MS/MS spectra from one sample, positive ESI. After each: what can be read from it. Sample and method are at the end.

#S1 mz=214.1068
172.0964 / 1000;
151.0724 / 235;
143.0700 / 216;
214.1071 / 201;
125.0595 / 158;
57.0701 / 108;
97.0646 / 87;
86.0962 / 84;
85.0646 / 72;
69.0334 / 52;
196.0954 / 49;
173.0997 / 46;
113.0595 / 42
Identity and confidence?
Composition C10H16NO4+; not identified further. Elutes at 186 s.
Peaks: 214.1071 C10H16NO4+ (precursor); 172.0964 C8H14NO3+; 143.0700 C7H11O3+; 125.0595 C7H9O2+; 113.0595 C6H9O2+; 97.0646 C6H9O+; 86.0962 C5H12N+; 85.0646 C5H9O+; 69.0334 C4H5O+; 57.0701 C4H9+

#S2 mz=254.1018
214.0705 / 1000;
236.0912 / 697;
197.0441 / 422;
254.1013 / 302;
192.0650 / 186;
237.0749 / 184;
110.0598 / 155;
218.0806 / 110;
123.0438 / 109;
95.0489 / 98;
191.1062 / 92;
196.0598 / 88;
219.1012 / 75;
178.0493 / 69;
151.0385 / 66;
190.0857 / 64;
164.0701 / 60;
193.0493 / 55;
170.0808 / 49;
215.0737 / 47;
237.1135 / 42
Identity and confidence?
Composition C12H16NO5+; not identified further. Elutes at 188 s.
Peaks: 254.1013 C12H16NO5+ (precursor); 237.0749 C12H13O5+; 236.0912 C12H14NO4+; 218.0806 C12H12NO3+; 214.0705 C9H12NO5+; 197.0441 C9H9O5+; 196.0598 C9H10NO4+; 193.0493 C10H9O4+; 192.0650 C10H10NO3+; 190.0857 C11H12NO2+; 178.0493 C9H8NO3+; 170.0808 C8H12NO3+; 164.0701 C9H10NO2+; 151.0385 C8H7O3+; 123.0438 C7H7O2+; 110.0598 C6H8NO+; 95.0489 C6H7O+

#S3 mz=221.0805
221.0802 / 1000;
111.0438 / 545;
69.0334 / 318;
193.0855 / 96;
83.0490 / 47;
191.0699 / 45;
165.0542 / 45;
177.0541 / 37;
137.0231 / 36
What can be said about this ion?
Composition C12H13O4+; not identified further. Elutes at 189 s.
Peaks: 221.0802 C12H13O4+ (precursor); 193.0855 C11H13O3+; 191.0699 C11H11O3+; 177.0541 C10H9O3+; 165.0542 C9H9O3+; 137.0231 C7H5O3+; 111.0438 C6H7O2+; 83.0490 C5H7O+; 69.0334 C4H5O+

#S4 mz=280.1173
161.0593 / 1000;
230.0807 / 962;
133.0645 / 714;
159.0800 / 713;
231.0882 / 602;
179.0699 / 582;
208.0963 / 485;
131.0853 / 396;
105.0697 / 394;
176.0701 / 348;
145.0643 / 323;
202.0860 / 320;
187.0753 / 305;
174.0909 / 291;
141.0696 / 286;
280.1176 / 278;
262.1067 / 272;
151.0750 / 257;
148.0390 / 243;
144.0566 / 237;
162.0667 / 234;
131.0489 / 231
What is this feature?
Composition C14H18NO5+; not identified further. Elutes at 189 s.
Peaks: 280.1176 C14H18NO5+ (precursor); 262.1067 C14H16NO4+; 231.0882 C13H13NO3+•; 230.0807 C13H12NO3+; 208.0963 C11H14NO3+; 202.0860 C12H12NO2+; 187.0753 C12H11O2+; 179.0699 C10H11O3+; 176.0701 C10H10NO2+; 174.0909 C11H12NO+; 162.0667 C10H10O2+•; 161.0593 C10H9O2+; 159.0800 C11H11O+; 151.0750 C9H11O2+; 148.0390 C8H6NO2+; 145.0643 C10H9O+; 144.0566 C10H8O+•; 141.0696 C11H9+; 133.0645 C9H9O+; 131.0853 C10H11+; 131.0489 C9H7O+; 105.0697 C8H9+
Ranked candidates: C=C1C(O)C2(C(=O)N1OC)C(=CCC)C=CC(=O)C2O as [M+H]+ (0.32); CCC=C1C=CC(=O)C(O)C12C(=O)N(OC)C1(C)OC21 as [M+H]+ (0.08); CC=CC1C=CC(=O)C(O)C12C(=O)N(OC)C(C)(O)C2O as [M+H-H2O]+ (0.04); not listed (0.56)

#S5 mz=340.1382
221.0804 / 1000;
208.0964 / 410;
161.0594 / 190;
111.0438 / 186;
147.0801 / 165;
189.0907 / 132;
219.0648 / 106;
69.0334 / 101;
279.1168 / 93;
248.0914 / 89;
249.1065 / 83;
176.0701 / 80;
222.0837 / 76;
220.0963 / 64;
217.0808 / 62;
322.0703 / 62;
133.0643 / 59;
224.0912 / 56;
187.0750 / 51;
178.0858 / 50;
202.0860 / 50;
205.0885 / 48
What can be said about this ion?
C16H22NO7+; most likely C16H21NO7 as [M+H]+. No structure assigned. Elutes at 190 s.
Peaks: 248.0914 C13H14NO4+; 224.0912 C11H14NO4+; 221.0804 C12H13O4+; 220.0963 C12H14NO3+; 219.0648 C12H11O4+; 208.0964 C11H14NO3+; 202.0860 C12H12NO2+; 189.0907 C12H13O2+; 187.0750 C12H11O2+; 178.0858 C10H12NO2+; 176.0701 C10H10NO2+; 161.0594 C10H9O2+; 147.0801 C10H11O+; 133.0643 C9H9O+; 111.0438 C6H7O2+; 69.0334 C4H5O+

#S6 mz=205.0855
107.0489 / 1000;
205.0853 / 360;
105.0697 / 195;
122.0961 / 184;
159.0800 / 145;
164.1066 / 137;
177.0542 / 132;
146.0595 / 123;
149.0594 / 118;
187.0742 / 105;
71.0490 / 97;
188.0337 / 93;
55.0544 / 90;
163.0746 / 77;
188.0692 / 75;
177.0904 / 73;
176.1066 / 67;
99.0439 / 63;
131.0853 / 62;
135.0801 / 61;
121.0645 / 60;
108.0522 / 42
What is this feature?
Composition C12H13O3+; not identified further. Elutes at 190 s.
Peaks: 205.0853 C12H13O3+ (precursor); 187.0742 C12H11O2+; 177.0904 C11H13O2+; 177.0542 C10H9O3+; 163.0746 C10H11O2+; 159.0800 C11H11O+; 149.0594 C9H9O2+; 135.0801 C9H11O+; 131.0853 C10H11+; 121.0645 C8H9O+; 107.0489 C7H7O+; 105.0697 C8H9+; 99.0439 C5H7O2+; 71.0490 C4H7O+; 55.0544 C4H7+

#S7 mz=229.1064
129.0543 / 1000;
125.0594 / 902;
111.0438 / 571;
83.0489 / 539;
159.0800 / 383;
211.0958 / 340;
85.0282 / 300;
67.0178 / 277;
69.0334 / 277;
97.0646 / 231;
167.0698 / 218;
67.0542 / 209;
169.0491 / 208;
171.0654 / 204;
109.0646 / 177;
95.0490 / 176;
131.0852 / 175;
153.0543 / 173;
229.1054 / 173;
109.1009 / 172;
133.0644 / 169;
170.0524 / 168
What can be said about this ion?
Best formula C11H16O5 as [M+H]+; not identified further. Elutes at 192 s.
Peaks: 229.1054 C11H17O5+ (precursor); 211.0958 C11H15O4+; 171.0654 C8H11O4+; 169.0491 C8H9O4+; 167.0698 C9H11O3+; 153.0543 C8H9O3+; 133.0644 C9H9O+; 131.0852 C10H11+; 129.0543 C6H9O3+; 125.0594 C7H9O2+; 111.0438 C6H7O2+; 109.1009 C8H13+; 109.0646 C7H9O+; 97.0646 C6H9O+; 95.0490 C6H7O+; 85.0282 C4H5O2+; 83.0489 C5H7O+; 69.0334 C4H5O+; 67.0542 C5H7+; 67.0178 C4H3O+

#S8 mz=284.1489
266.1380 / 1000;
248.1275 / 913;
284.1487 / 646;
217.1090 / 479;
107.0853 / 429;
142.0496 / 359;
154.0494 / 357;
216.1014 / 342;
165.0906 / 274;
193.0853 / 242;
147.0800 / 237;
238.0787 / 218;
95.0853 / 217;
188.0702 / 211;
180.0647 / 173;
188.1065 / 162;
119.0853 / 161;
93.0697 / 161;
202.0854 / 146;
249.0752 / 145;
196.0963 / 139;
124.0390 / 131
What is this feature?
Composition C14H22NO5+; not identified further. Elutes at 192 s.
Peaks: 284.1487 C14H22NO5+ (precursor); 266.1380 C14H20NO4+; 248.1275 C14H18NO3+; 217.1090 C13H15NO2+•; 216.1014 C13H14NO2+; 202.0854 C12H12NO2+; 196.0963 C10H14NO3+; 193.0853 C11H13O3+; 188.1065 C12H14NO+; 188.0702 C11H10NO2+; 180.0647 C9H10NO3+; 165.0906 C10H13O2+; 154.0494 C7H8NO3+; 147.0800 C10H11O+; 142.0496 C6H8NO3+; 124.0390 C6H6NO2+; 119.0853 C9H11+; 107.0853 C8H11+; 95.0853 C7H11+; 93.0697 C7H9+

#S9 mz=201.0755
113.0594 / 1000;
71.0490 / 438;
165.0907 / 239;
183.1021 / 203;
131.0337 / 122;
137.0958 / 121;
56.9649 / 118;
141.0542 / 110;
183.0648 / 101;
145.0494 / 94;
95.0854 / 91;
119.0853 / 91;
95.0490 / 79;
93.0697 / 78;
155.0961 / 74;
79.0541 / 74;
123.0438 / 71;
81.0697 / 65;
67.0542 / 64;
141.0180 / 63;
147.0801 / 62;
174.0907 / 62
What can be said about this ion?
Composition C9H13O5+; not identified further. Elutes at 193 s.
Peaks: 183.0648 C9H11O4+; 145.0494 C6H9O4+; 141.0542 C7H9O3+; 141.0180 C6H5O4+; 131.0337 C5H7O4+; 123.0438 C7H7O2+; 113.0594 C6H9O2+; 95.0854 C7H11+; 95.0490 C6H7O+; 93.0697 C7H9+; 81.0697 C6H9+; 79.0541 C6H7+; 71.0490 C4H7O+; 67.0542 C5H7+

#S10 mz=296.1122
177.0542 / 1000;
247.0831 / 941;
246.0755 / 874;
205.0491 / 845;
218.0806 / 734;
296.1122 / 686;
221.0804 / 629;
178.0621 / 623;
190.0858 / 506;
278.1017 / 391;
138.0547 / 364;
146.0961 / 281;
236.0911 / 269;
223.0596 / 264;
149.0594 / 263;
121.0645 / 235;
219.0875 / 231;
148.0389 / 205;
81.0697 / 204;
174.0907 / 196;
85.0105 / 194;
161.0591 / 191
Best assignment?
C14H18NO6+; most likely C14H17NO6 as [M+H]+. No structure assigned. Elutes at 193 s.
Peaks: 296.1122 C14H18NO6+ (precursor); 278.1017 C14H16NO5+; 247.0831 C13H13NO4+•; 246.0755 C13H12NO4+; 236.0911 C12H14NO4+; 223.0596 C11H11O5+; 221.0804 C12H13O4+; 218.0806 C12H12NO3+; 205.0491 C11H9O4+; 190.0858 C11H12NO2+; 178.0621 C10H10O3+•; 177.0542 C10H9O3+; 174.0907 C11H12NO+; 161.0591 C10H9O2+; 149.0594 C9H9O2+; 148.0389 C8H6NO2+; 146.0961 C10H12N+; 138.0547 C7H8NO2+; 121.0645 C8H9O+; 81.0697 C6H9+

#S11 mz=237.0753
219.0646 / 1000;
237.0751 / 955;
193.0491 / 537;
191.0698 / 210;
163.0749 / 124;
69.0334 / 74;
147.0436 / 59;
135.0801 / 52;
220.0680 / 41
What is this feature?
Composition C12H13O5+; not identified further. Likely class: Organooxygen compounds. Elutes at 197 s.
Peaks: 237.0751 C12H13O5+ (precursor); 219.0646 C12H11O4+; 193.0491 C10H9O4+; 191.0698 C11H11O3+; 163.0749 C10H11O2+; 147.0436 C9H7O2+; 135.0801 C9H11O+; 69.0334 C4H5O+

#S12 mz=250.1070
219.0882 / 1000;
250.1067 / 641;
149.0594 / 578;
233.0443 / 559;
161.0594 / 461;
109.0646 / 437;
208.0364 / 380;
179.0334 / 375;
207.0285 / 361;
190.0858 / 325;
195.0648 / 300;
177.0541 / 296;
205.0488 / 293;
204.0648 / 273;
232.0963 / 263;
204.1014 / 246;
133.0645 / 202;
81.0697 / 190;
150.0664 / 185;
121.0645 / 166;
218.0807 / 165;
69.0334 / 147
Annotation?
Composition C13H16NO4+; not identified further. Elutes at 197 s.
Peaks: 250.1067 C13H16NO4+ (precursor); 232.0963 C13H14NO3+; 219.0882 C12H13NO3+•; 218.0807 C12H12NO3+; 205.0488 C11H9O4+; 204.1014 C12H14NO2+; 204.0648 C11H10NO3+; 195.0648 C10H11O4+; 190.0858 C11H12NO2+; 179.0334 C9H7O4+; 177.0541 C10H9O3+; 161.0594 C10H9O2+; 150.0664 C9H10O2+•; 149.0594 C9H9O2+; 133.0645 C9H9O+; 121.0645 C8H9O+; 109.0646 C7H9O+; 81.0697 C6H9+; 69.0334 C4H5O+

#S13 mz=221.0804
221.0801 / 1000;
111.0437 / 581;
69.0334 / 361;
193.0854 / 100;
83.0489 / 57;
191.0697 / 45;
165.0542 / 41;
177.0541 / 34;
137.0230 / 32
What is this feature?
Composition C12H13O4+; not identified further. Elutes at 199 s.
Peaks: 221.0801 C12H13O4+ (precursor); 193.0854 C11H13O3+; 191.0697 C11H11O3+; 177.0541 C10H9O3+; 165.0542 C9H9O3+; 137.0230 C7H5O3+; 111.0437 C6H7O2+; 83.0489 C5H7O+; 69.0334 C4H5O+

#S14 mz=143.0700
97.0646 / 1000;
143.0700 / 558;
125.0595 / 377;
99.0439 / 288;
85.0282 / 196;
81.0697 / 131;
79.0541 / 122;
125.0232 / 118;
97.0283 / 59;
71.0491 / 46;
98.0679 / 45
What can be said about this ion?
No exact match. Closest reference: Phloroglucinol, Oc1cc(O)cc(O)c1 ([M+H]+ 127.0390), shifted by +16.0313 (+CH4). Ion C7H11O3+, neutral C7H10O3. The link is tentative. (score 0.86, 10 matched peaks). Elutes at 200 s.
Peaks: 143.0700 C7H11O3+ (precursor); 125.0595 C7H9O2+; 99.0439 C5H7O2+; 97.0646 C6H9O+; 85.0282 C4H5O2+; 71.0491 C4H7O+

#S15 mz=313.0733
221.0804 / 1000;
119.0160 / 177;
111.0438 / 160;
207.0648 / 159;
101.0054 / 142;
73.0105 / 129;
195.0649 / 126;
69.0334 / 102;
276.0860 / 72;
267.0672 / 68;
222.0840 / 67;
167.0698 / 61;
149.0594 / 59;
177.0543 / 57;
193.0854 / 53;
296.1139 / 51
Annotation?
C14H17O6S+; most likely C14H16O6S as [M+H]+. No structure assigned. Likely class: Benzopyrans. Elutes at 200 s.
Peaks: 267.0672 C13H15O4S+; 221.0804 C12H13O4+; 207.0648 C11H11O4+; 195.0649 C10H11O4+; 193.0854 C11H13O3+; 177.0543 C10H9O3+; 167.0698 C9H11O3+; 149.0594 C9H9O2+; 119.0160 C4H7O2S+; 111.0438 C6H7O2+; 101.0054 C4H5OS+; 73.0105 C3H5S+; 69.0334 C4H5O+

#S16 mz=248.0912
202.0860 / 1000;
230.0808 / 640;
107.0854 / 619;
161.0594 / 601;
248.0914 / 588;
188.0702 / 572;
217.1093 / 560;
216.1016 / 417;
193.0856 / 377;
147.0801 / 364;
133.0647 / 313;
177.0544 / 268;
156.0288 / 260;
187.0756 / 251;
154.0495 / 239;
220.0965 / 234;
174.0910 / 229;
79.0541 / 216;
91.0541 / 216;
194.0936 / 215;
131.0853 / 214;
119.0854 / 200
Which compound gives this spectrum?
C13H14NO4+; most likely C13H13NO4 as [M+H]+. No structure assigned. Elutes at 201 s.
Peaks: 248.0914 C13H14NO4+ (precursor); 230.0808 C13H12NO3+; 220.0965 C12H14NO3+; 202.0860 C12H12NO2+; 194.0936 C11H14O3+•; 193.0856 C11H13O3+; 188.0702 C11H10NO2+; 187.0756 C12H11O2+; 177.0544 C10H9O3+; 174.0910 C11H12NO+; 161.0594 C10H9O2+; 156.0288 C6H6NO4+; 154.0495 C7H8NO3+; 147.0801 C10H11O+; 133.0647 C9H9O+; 131.0853 C10H11+; 119.0854 C9H11+; 107.0854 C8H11+; 91.0541 C7H7+; 79.0541 C6H7+

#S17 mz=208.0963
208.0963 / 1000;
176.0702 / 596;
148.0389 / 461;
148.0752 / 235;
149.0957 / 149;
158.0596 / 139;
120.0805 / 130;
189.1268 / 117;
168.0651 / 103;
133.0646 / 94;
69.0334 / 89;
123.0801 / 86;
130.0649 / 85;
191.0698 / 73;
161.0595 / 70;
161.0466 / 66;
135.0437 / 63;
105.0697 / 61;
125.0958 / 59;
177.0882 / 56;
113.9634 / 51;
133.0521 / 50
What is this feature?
Composition C11H14NO3+; not identified further. Elutes at 207 s.
Peaks: 208.0963 C11H14NO3+ (precursor); 191.0698 C11H11O3+; 176.0702 C10H10NO2+; 168.0651 C8H10NO3+; 161.0595 C10H9O2+; 161.0466 C9H7NO2+•; 158.0596 C10H8NO+; 149.0957 C10H13O+; 148.0752 C9H10NO+; 148.0389 C8H6NO2+; 135.0437 C8H7O2+; 133.0646 C9H9O+; 130.0649 C9H8N+; 125.0958 C8H13O+; 123.0801 C8H11O+; 120.0805 C8H10N+; 105.0697 C8H9+; 69.0334 C4H5O+

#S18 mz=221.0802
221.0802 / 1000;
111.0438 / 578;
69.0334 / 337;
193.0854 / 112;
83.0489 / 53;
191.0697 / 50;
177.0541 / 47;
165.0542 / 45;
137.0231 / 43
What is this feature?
Composition C12H13O4+; not identified further. Elutes at 209 s.
Peaks: 221.0802 C12H13O4+ (precursor); 193.0854 C11H13O3+; 191.0697 C11H11O3+; 177.0541 C10H9O3+; 165.0542 C9H9O3+; 137.0231 C7H5O3+; 111.0438 C6H7O2+; 83.0489 C5H7O+; 69.0334 C4H5O+

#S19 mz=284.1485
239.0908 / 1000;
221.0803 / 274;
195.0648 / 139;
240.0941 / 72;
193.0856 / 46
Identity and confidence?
Tentative composition C14H22NO5+. Elutes at 210 s.
Peaks: 239.0908 C12H15O5+; 221.0803 C12H13O4+; 195.0648 C10H11O4+; 193.0856 C11H13O3+

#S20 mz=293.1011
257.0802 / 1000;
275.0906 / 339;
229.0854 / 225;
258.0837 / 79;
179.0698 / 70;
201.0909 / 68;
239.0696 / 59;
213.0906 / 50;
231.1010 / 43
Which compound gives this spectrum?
Tentative: Altenuene (C15H16O6, [M+H]+), COc1cc(O)c2c(c1)C1=CC(O)C(O)CC1(C)OC2=O, or a close isomer. Elutes at 210 s.
Peaks: 275.0906 C15H15O5+; 257.0802 C15H13O4+; 239.0696 C15H11O3+; 231.1010 C14H15O3+; 229.0854 C14H13O3+; 213.0906 C14H13O2+; 201.0909 C13H13O2+

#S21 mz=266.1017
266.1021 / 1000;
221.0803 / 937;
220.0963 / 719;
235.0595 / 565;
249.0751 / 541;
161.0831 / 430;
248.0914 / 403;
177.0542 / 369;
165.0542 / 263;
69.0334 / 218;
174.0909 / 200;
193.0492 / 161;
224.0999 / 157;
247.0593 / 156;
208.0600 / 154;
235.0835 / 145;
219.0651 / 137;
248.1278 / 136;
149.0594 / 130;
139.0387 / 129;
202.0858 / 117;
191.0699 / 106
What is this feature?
Composition C13H16NO5+; not identified further. Elutes at 211 s.
Peaks: 266.1021 C13H16NO5+ (precursor); 249.0751 C13H13O5+; 248.0914 C13H14NO4+; 235.0835 C12H13NO4+•; 235.0595 C12H11O5+; 221.0803 C12H13O4+; 220.0963 C12H14NO3+; 219.0651 C12H11O4+; 208.0600 C10H10NO4+; 202.0858 C12H12NO2+; 193.0492 C10H9O4+; 191.0699 C11H11O3+; 177.0542 C10H9O3+; 174.0909 C11H12NO+; 165.0542 C9H9O3+; 161.0831 C10H11NO+•; 149.0594 C9H9O2+; 139.0387 C7H7O3+; 69.0334 C4H5O+

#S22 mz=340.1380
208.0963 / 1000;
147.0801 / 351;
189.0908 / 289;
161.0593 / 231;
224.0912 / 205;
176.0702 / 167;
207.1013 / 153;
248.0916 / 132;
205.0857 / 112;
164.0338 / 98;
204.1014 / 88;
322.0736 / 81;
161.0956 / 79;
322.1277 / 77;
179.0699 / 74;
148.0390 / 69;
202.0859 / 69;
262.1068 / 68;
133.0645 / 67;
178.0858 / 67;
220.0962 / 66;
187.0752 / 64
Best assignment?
C16H22NO7+; most likely C16H21NO7 as [M+H]+. No structure assigned. Elutes at 211 s.
Peaks: 322.1277 C16H20NO6+; 262.1068 C14H16NO4+; 248.0916 C13H14NO4+; 224.0912 C11H14NO4+; 220.0962 C12H14NO3+; 208.0963 C11H14NO3+; 207.1013 C12H15O3+; 205.0857 C12H13O3+; 204.1014 C12H14NO2+; 202.0859 C12H12NO2+; 189.0908 C12H13O2+; 187.0752 C12H11O2+; 179.0699 C10H11O3+; 178.0858 C10H12NO2+; 176.0702 C10H10NO2+; 164.0338 C8H6NO3+; 161.0956 C11H13O+; 161.0593 C10H9O2+; 148.0390 C8H6NO2+; 147.0801 C10H11O+; 133.0645 C9H9O+

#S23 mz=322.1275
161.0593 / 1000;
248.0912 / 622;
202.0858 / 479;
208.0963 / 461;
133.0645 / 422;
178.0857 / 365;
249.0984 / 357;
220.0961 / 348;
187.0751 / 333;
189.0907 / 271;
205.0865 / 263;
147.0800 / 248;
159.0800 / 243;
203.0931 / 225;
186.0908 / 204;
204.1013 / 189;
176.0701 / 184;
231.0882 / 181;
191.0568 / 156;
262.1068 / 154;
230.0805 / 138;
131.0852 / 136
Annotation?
Composition C16H20NO6+; not identified further. Elutes at 212 s.
Peaks: 262.1068 C14H16NO4+; 249.0984 C13H15NO4+•; 248.0912 C13H14NO4+; 231.0882 C13H13NO3+•; 230.0805 C13H12NO3+; 220.0961 C12H14NO3+; 208.0963 C11H14NO3+; 204.1013 C12H14NO2+; 203.0931 C12H13NO2+•; 202.0858 C12H12NO2+; 191.0568 C10H9NO3+•; 189.0907 C12H13O2+; 187.0751 C12H11O2+; 186.0908 C12H12NO+; 178.0857 C10H12NO2+; 176.0701 C10H10NO2+; 161.0593 C10H9O2+; 159.0800 C11H11O+; 147.0800 C10H11O+; 133.0645 C9H9O+; 131.0852 C10H11+

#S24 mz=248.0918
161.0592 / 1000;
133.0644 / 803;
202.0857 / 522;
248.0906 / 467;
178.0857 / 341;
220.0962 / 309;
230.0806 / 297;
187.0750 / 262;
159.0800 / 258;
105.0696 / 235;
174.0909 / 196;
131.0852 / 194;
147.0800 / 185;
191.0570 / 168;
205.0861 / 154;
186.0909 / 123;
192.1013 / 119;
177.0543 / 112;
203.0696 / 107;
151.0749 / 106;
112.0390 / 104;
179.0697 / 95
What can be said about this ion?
Composition C13H14NO4+; not identified further. Elutes at 212 s.
Peaks: 248.0906 C13H14NO4+ (precursor); 230.0806 C13H12NO3+; 220.0962 C12H14NO3+; 205.0861 C12H13O3+; 203.0696 C12H11O3+; 202.0857 C12H12NO2+; 192.1013 C11H14NO2+; 191.0570 C10H9NO3+•; 187.0750 C12H11O2+; 186.0909 C12H12NO+; 179.0697 C10H11O3+; 178.0857 C10H12NO2+; 177.0543 C10H9O3+; 174.0909 C11H12NO+; 161.0592 C10H9O2+; 159.0800 C11H11O+; 151.0749 C9H11O2+; 147.0800 C10H11O+; 133.0644 C9H9O+; 131.0852 C10H11+; 112.0390 C5H6NO2+; 105.0696 C8H9+

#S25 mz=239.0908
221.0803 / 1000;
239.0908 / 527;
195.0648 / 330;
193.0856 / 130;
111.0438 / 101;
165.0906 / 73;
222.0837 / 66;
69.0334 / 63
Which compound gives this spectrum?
Composition C12H15O5+; not identified further. Elutes at 213 s.
Peaks: 239.0908 C12H15O5+ (precursor); 221.0803 C12H13O4+; 195.0648 C10H11O4+; 193.0856 C11H13O3+; 165.0906 C10H13O2+; 111.0438 C6H7O2+; 69.0334 C4H5O+

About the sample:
Source: Alternaria
MS platform: Q Exactive
Extract: ethyl acetate
Material: fungal culture extract
Time: 3 weeks
Method: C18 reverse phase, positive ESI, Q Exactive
Dataset: Chemical and Genetic Fungal Diversity
